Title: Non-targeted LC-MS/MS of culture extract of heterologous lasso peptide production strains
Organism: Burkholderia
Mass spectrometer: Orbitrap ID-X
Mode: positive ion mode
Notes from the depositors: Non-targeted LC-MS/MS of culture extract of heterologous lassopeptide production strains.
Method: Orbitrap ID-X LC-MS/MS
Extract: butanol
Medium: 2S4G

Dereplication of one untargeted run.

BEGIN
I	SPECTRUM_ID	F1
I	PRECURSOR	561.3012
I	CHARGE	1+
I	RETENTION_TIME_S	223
mz[86.060] = 5.2 "C4H8NO+"
mz[120.081] = 4.4 "C8H10N+"
mz[131.081] = 3.7
mz[171.076] = 7.5 "C7H11N2O3+"
mz[242.113] = 3.4
mz[262.153] = 4.7 "C12H21N3NaO2+"
mz[284.161] = 3.2
mz[294.144] = 3.5
mz[318.145] = 4.4 "C16H20N3O4+"
mz[319.175] = 3.7
mz[347.169] = 3.0
mz[365.180] = 17.1 "C15H26N4NaO5+"
mz[403.235] = 3.2
mz[462.233] = 100.0 "C20H33N5NaO6+ (C5H9NO lost)"
mz[561.301] = 95.7 "C25H42N6NaO7+ (precursor)"
END
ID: Ion C25H42N6NaO7+, likely [M+Na]+ of C25H42N6O7; structure open. Likely class: Polypeptides.
Candidates for C25H42N6O7 [M+Na]+, with the chance of each: CCC(C)C(NC(=O)C1CCCN1C(=O)CN)C(=O)NCC(=O)N1CCCC1C(=O)NC(C(=O)O)C(C)C: 0.11; CC(C)CC(NC(=O)C1CCCN1C(=O)CN)C(=O)NCC(=O)N1CCCC1C(=O)NC(C(=O)O)C(C)C (in silico): 0.03; something else: 0.86

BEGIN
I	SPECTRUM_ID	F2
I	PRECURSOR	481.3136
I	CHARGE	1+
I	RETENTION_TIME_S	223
mz[86.096] = 10.8 "C5H12N+"
mz[110.071] = 61.8 "C5H8N3+"
mz[178.134] = 20.9 "C10H16N3+"
mz[199.181] = 6.7 "C11H23N2O+"
mz[206.129] = 3.3
mz[223.156] = 100.0 "C11H19N4O+"
mz[251.151] = 62.8 "C12H19N4O2+"
mz[346.225] = 14.4
mz[364.236] = 7.2
mz[481.315] = 4.8 "C23H41N6O5+ (precursor)"
END
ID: Ion C23H41N6O5+, likely [M+H]+ of C23H40N6O5; structure open. Likely class: Polypeptides.
Candidates for C23H40N6O5 [M+H]+, with the chance of each: CC(C)CC(NC(=O)C(N)Cc1cnc[nH]1)C(=O)NC(CC(C)C)C(=O)NC(C(=O)O)C(C)C (in silico): 0.06; CCC(C)C(NC(=O)C(N)Cc1cnc[nH]1)C(=O)NC(CC(C)C)C(=O)NC(C(=O)O)C(C)C (in silico): 0.04; something else: 0.90

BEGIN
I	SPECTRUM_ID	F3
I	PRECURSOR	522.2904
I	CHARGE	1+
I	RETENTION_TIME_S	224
mz[70.065] = 51.6 "C4H8N+"
mz[72.081] = 26.8 "C4H10N+"
mz[84.081] = 18.3 "C5H10N+"
mz[86.060] = 11.6 "C4H8NO+"
mz[86.096] = 31.2 "C5H12N+"
mz[110.071] = 11.4 "C5H8N3+"
mz[115.086] = 6.6 "C5H11N2O+"
mz[116.071] = 9.2 "C5H10NO2+"
mz[120.081] = 10.8 "C8H10N+"
mz[129.102] = 33.3 "C6H13N2O+"
mz[136.076] = 20.3 "C8H10NO+"
mz[171.077] = 6.9 "C7H11N2O3+"
mz[183.149] = 12.0 "C10H19N2O+"
mz[213.124] = 7.5 "C10H17N2O3+"
mz[268.128] = 7.0
mz[312.153] = 9.4 "C12H23N3NaO5+"
mz[325.138] = 8.1
mz[353.133] = 7.7
mz[365.180] = 29.3 "C15H26N4NaO5+"
mz[391.195] = 8.0 "C17H28N4NaO5+"
mz[409.206] = 100.0 "C17H30N4NaO6+"
mz[522.289] = 92.4 "C23H41N5NaO7+ (precursor)"
END
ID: Ion C23H41N5NaO7+, likely [M+Na]+ of C23H41N5O7; structure open. Likely class: Polypeptides. Another ion of the same compound would help confirm this.
